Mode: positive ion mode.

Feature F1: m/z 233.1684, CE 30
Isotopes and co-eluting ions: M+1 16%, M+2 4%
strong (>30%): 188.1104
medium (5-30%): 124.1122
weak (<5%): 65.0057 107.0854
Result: Best ion formula, uncertain: C11H25N2OS+. Estimated probability 0.59. Elutes at 67 s.
Fragment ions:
m/z 124.1122 C8H14N+ (loss of C3H11NOS)
m/z 188.1104 C9H18NOS+ (loss of C2H7N)

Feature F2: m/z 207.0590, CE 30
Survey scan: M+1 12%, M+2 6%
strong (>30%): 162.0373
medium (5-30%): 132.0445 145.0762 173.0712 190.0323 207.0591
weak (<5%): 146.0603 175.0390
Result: Ion C10H11N2OS+, likely [M+H]+ of C10H10N2OS; structure open. Estimated probability 0.93. Elutes at 80 s.
Fragment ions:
m/z 132.0445 C8H6NO+ (loss of C2H5NS)
m/z 145.0762 C9H9N2+ (loss of CH2OS)
m/z 162.0373 C9H8NS+ (loss of CH3NO)
m/z 173.0712 C10H9N2O+ (loss of H2S)
m/z 190.0323 C10H8NOS+ (loss of NH3)
m/z 207.0591 C10H11N2OS+ precursor

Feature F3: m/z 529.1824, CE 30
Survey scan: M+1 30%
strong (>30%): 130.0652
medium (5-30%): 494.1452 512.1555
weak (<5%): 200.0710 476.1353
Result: Best ion formula, uncertain: C26H29N2O10+. Estimated probability 0.65. Elutes at 76 s.
Fragment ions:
m/z 130.0652 C9H8N+
m/z 494.1452 C26H24NO9+ (loss of H2O + NH3)
m/z 512.1555 C26H26NO10+ (loss of NH3)

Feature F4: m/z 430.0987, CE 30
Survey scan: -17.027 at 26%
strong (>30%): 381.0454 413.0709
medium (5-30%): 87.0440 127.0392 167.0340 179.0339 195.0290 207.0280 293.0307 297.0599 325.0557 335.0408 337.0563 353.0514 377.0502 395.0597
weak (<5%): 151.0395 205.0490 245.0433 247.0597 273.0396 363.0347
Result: Best ion formula, uncertain: C17H20NO12+. Estimated probability 0.83. Elutes at 72 s.
Fragment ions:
m/z 87.0440 C4H7O2+
m/z 127.0392 C6H7O3+
m/z 167.0340 C8H7O4+
m/z 179.0339 C9H7O4+
m/z 195.0290 C9H7O5+
m/z 205.0490 C11H9O4+
m/z 207.0280 C10H7O5+
m/z 297.0599 C13H13O8+ (loss of C4H7NO4)
m/z 325.0557 C14H13O9+ (loss of C3H7NO3)
m/z 335.0408 C15H11O9+ (loss of C2H9NO3)
m/z 337.0563 C15H13O9+ (loss of C2H7NO3)
m/z 353.0514 C15H13O10+ (loss of C2H7NO2)
m/z 363.0347 C16H11O10+ (loss of CH9NO2)
m/z 377.0502 C17H13O10+ (loss of 2 H2O + NH3)
m/z 381.0454 C16H13O11+ (loss of CH7NO)
m/z 413.0709 C17H17O12+ (loss of NH3)

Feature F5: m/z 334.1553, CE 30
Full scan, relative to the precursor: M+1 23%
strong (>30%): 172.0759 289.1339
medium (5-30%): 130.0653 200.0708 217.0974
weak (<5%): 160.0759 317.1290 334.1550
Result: Ion C20H20N3O2+, likely [M+H]+ of C20H19N3O2; structure open. Class: Indoles and derivatives. Estimated probability 0.99. Elutes at 73 s.
Fragment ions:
m/z 130.0653 C9H8N+
m/z 172.0759 C11H10NO+ (loss of C9H10N2O)
m/z 200.0708 C12H10NO2+ (loss of C8H10N2)
m/z 217.0974 C12H13N2O2+ (loss of C8H7N)
m/z 289.1339 C19H17N2O+ (loss of CH3NO)
m/z 334.1550 C20H20N3O2+ precursor

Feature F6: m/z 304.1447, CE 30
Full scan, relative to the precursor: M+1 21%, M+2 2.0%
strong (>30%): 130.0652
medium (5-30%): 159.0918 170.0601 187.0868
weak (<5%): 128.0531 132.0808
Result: Ion C19H18N3O+, likely [M+H]+ of C19H17N3O; structure open. Estimated probability 0.99. Elutes at 70 s.
Fragment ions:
m/z 130.0652 C9H8N+ (loss of C10H10N2O)
m/z 159.0918 C10H11N2+ (loss of C9H7NO)
m/z 170.0601 C11H8NO+ (loss of C8H10N2)
m/z 187.0868 C11H11N2O+ (loss of C8H7N)

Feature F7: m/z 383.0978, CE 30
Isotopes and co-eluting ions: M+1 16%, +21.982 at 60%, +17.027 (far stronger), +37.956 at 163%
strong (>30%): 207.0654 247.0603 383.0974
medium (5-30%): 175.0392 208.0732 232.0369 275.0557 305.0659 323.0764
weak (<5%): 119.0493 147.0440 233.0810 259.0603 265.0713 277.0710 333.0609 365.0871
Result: The ion is C17H19O10+. Estimated probability 0.97. Elutes at 81 s.
Fragment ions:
m/z 175.0392 C10H7O3+
m/z 207.0654 C11H11O4+ (loss of C6H8O6)
m/z 247.0603 C13H11O5+ (loss of C4H8O5)
m/z 275.0557 C14H11O6+ (loss of C3H8O4)
m/z 305.0659 C15H13O7+ (loss of C2H6O3)
m/z 323.0764 C15H15O8+ (loss of C2H4O2)
m/z 333.0609 C16H13O8+ (loss of CH6O2)
m/z 383.0974 C17H19O10+ precursor

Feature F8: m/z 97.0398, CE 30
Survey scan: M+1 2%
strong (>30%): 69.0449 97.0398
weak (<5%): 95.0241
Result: Ion C4H5N2O+, likely [M+H]+ of C4H4N2O; structure open. Estimated probability 0.98. Elutes at 83 s.
Fragment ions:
m/z 69.0449 C3H5N2+ (loss of CO)
m/z 97.0398 C4H5N2O+ precursor
Possible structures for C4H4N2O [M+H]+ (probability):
1H-imidazole-5-carbaldehyde, O=Cc1cnc[nH]1: 0.49
not listed: 0.51

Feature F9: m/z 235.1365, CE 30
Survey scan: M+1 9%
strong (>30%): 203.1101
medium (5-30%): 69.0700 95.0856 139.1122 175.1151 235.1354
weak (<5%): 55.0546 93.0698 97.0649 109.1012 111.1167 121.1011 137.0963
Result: Ion C11H23O3S+, likely [M+H]+ of C11H22O3S; structure open. Estimated probability 0.89. Elutes at 65 s.
Fragment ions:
m/z 69.0700 C5H9+ (loss of C6H14O3S)
m/z 95.0856 C7H11+ (loss of C4H12O3S)
m/z 111.1167 C8H15+ (loss of C3H8O3S)
m/z 121.1011 C9H13+ (loss of C2H10O3S)
m/z 137.0963 C9H13O+ (loss of C2H10O2S)
m/z 139.1122 C9H15O+ (loss of C2H8O2S)
m/z 175.1151 C9H19OS+ (loss of C2H4O2)
m/z 203.1101 C10H19O2S+ (loss of CH4O)
m/z 235.1354 C11H23O3S+ precursor
Possible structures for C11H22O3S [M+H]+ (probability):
COC(=O)CCCCCCCC[S+](C)[O-] (in silico): 0.19
not listed: 0.81

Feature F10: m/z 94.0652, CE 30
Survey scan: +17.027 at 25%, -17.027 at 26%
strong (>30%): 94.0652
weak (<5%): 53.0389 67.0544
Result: The ion is C6H8N+. Estimated probability 1.00. Elutes at 68 s.
Fragment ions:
m/z 53.0389 C4H5+ (loss of C2H3N)
m/z 67.0544 C5H7+ (loss of HCN)
m/z 94.0652 C6H8N+ precursor

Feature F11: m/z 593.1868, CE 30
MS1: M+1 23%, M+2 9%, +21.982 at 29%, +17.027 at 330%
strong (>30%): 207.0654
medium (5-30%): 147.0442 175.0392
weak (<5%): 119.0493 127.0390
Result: The ion is C28H33O14+. Class: Cinnamic acids and derivatives. Estimated probability 1.00. Elutes at 85 s.
Fragment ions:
m/z 127.0390 C6H7O3+
m/z 147.0442 C9H7O2+
m/z 175.0392 C10H7O3+
m/z 207.0654 C11H11O4+

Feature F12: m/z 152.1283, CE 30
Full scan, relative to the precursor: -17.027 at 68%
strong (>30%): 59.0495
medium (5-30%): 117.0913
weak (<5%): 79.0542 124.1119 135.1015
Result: Ion C6H18NO3+, likely [M+NH4]+ of C6H14O3; structure open. Class: Organooxygen compounds. Estimated probability 0.99. Elutes at 76 s.
Fragment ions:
m/z 59.0495 C3H7O+ (loss of C3H11NO2)
m/z 117.0913 C6H13O2+ (loss of H2O + NH3)

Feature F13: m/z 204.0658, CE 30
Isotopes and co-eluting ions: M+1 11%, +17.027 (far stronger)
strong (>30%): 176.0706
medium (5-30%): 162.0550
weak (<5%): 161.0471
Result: The ion is C11H10NO3+. Estimated probability 1.00. Elutes at 87 s.
Fragment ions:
m/z 162.0550 C9H8NO2+ (loss of C2H2O)
m/z 176.0706 C10H10NO2+ (loss of CO)

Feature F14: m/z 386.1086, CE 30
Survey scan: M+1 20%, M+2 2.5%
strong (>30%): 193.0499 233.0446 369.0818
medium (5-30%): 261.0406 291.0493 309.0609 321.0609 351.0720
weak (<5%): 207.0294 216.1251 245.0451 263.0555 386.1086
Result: Ion C16H20NO10+, likely [M+NH4]+ of C16H16O10; structure open. Estimated probability 0.98. Elutes at 84 s.
Fragment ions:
m/z 193.0499 C10H9O4+ (loss of C6H11NO6)
m/z 233.0446 C12H9O5+ (loss of C4H11NO5)
m/z 245.0451 C13H9O5+ (loss of C3H11NO5)
m/z 291.0493 C14H11O7+ (loss of C2H9NO3)
m/z 309.0609 C14H13O8+ (loss of C2H7NO2)
m/z 321.0609 C15H13O8+ (loss of CH7NO2)
m/z 351.0720 C16H15O9+ (loss of H2O + NH3)
m/z 369.0818 C16H17O10+ (loss of NH3)
m/z 386.1086 C16H20NO10+ precursor

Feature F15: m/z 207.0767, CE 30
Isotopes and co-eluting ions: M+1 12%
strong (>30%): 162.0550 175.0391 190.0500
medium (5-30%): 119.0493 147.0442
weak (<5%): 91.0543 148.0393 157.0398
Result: Ion C10H11N2O3+, likely [M+H]+ of C10H10N2O3; structure open. Estimated probability 0.89. Elutes at 88 s.
Fragment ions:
m/z 91.0543 C7H7+ (loss of C3H4N2O3)
m/z 119.0493 C8H7O+ (loss of C2H4N2O2)
m/z 147.0442 C9H7O2+ (loss of CH4N2O)
m/z 162.0550 C9H8NO2+ (loss of CH3NO)
m/z 190.0500 C10H8NO3+ (loss of NH3)
Possible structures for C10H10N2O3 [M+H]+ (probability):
2-amino-2-(5-hydroxy-1H-indol-3-yl)acetic acid, NC(C(=O)O)c1c[nH]c2ccc(O)cc12: 0.06
Caroxazone, NC(=O)CN1Cc2ccccc2OC1=O: 0.04
not listed: 0.90

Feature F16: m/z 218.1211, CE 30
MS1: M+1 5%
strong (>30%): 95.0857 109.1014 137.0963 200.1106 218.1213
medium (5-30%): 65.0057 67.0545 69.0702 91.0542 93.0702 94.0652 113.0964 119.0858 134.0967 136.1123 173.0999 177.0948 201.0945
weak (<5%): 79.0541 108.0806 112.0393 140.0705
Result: The ion is C10H20NO2S+. Estimated probability 0.97. Elutes at 79 s.
Fragment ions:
m/z 65.0057 CH5OS+ (loss of C9H15NO)
m/z 67.0545 C5H7+ (loss of C5H13NO2S)
m/z 69.0702 C5H9+ (loss of C5H11NO2S)
m/z 91.0542 C7H7+ (loss of C3H13NO2S)
m/z 93.0702 C7H9+ (loss of C3H11NO2S)
m/z 94.0652 C6H8N+ (loss of C4H12O2S)
m/z 95.0857 C7H11+ (loss of C3H9NO2S)
m/z 108.0806 C7H10N+ (loss of C3H10O2S)
m/z 109.1014 C8H13+ (loss of C2H7NO2S)
m/z 112.0393 C5H6NO2+ (loss of C5H14S)
m/z 113.0964 C7H13O+ (loss of C3H7NOS)
m/z 119.0858 C9H11+ (loss of CH9NO2S)
m/z 134.0967 C9H12N+ (loss of CH8O2S)
m/z 136.1123 C9H14N+ (loss of CH6O2S)
m/z 137.0963 C9H13O+ (loss of CH7NOS)
m/z 140.0705 C7H10NO2+ (loss of C3H10S)
m/z 173.0999 C9H17OS+ (loss of CH3NO)
m/z 177.0948 C8H17O2S+ (loss of C2H3N)
m/z 200.1106 C10H18NOS+ (loss of H2O)
m/z 201.0945 C10H17O2S+ (loss of NH3)
m/z 218.1213 C10H20NO2S+ precursor

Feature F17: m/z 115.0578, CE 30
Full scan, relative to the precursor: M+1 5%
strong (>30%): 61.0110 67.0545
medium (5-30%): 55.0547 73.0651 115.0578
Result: The ion is C6H11S+. May be an in-source fragment. Estimated probability 0.99. Elutes at 72 s.
Fragment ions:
m/z 55.0547 C4H7+ (loss of C2H4S)
m/z 61.0110 C2H5S+ (loss of C4H6)
m/z 67.0545 C5H7+ (loss of CH4S)
m/z 115.0578 C6H11S+ precursor

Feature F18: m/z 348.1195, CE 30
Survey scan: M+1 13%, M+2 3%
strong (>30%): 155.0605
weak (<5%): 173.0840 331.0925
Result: Best ion formula, uncertain: C16H18N3O6+. Estimated probability 0.68. Elutes at 83 s.
Fragment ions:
m/z 155.0605 C10H7N2+ (loss of C6H11NO6)

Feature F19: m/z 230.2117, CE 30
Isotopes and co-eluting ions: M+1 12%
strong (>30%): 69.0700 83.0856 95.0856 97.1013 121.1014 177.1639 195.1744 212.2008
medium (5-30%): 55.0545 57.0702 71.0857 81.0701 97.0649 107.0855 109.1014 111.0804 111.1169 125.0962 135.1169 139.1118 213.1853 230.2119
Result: The ion is C13H28NO2+. Class: Fatty Acyls. Estimated probability 0.99. Elutes at 69 s.
Fragment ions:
m/z 55.0545 C4H7+ (loss of C9H21NO2)
m/z 57.0702 C4H9+ (loss of C9H19NO2)
m/z 69.0700 C5H9+ (loss of C8H19NO2)
m/z 71.0857 C5H11+ (loss of C8H17NO2)
m/z 81.0701 C6H9+ (loss of C7H19NO2)
m/z 83.0856 C6H11+ (loss of C7H17NO2)
m/z 95.0856 C7H11+ (loss of C6H17NO2)
m/z 97.0649 C6H9O+ (loss of C7H19NO)
m/z 97.1013 C7H13+ (loss of C6H15NO2)
m/z 107.0855 C8H11+ (loss of C5H17NO2)
m/z 109.1014 C8H13+ (loss of C5H15NO2)
m/z 111.0804 C7H11O+ (loss of C6H17NO)
m/z 111.1169 C8H15+ (loss of C5H13NO2)
m/z 121.1014 C9H13+ (loss of C4H15NO2)
m/z 125.0962 C8H13O+ (loss of C5H15NO)
m/z 135.1169 C10H15+ (loss of C3H13NO2)
m/z 177.1639 C13H21+ (loss of 2 H2O + NH3)
m/z 195.1744 C13H23O+ (loss of H2O + NH3)
m/z 212.2008 C13H26NO+ (loss of H2O)
m/z 213.1853 C13H25O2+ (loss of NH3)
m/z 230.2119 C13H28NO2+ precursor

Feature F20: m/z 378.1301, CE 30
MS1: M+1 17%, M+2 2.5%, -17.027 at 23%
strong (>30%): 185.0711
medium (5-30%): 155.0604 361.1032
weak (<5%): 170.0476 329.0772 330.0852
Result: Ion C17H20N3O7+, likely [M+NH4]+ of C17H16N2O7; structure open. Estimated probability 0.90. Elutes at 81 s.
Fragment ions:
m/z 155.0604 C10H7N2+
m/z 185.0711 C11H9N2O+ (loss of C6H11NO6)
m/z 361.1032 C17H17N2O7+ (loss of NH3)

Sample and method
Species: Arabidopsis thaliana
Mass spectrometer: Thermo Q Exactive HF hybrid Orbitrap
Sample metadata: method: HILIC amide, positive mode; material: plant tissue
Study: Arabidopsis Nit1 knockout metabolomics
Repository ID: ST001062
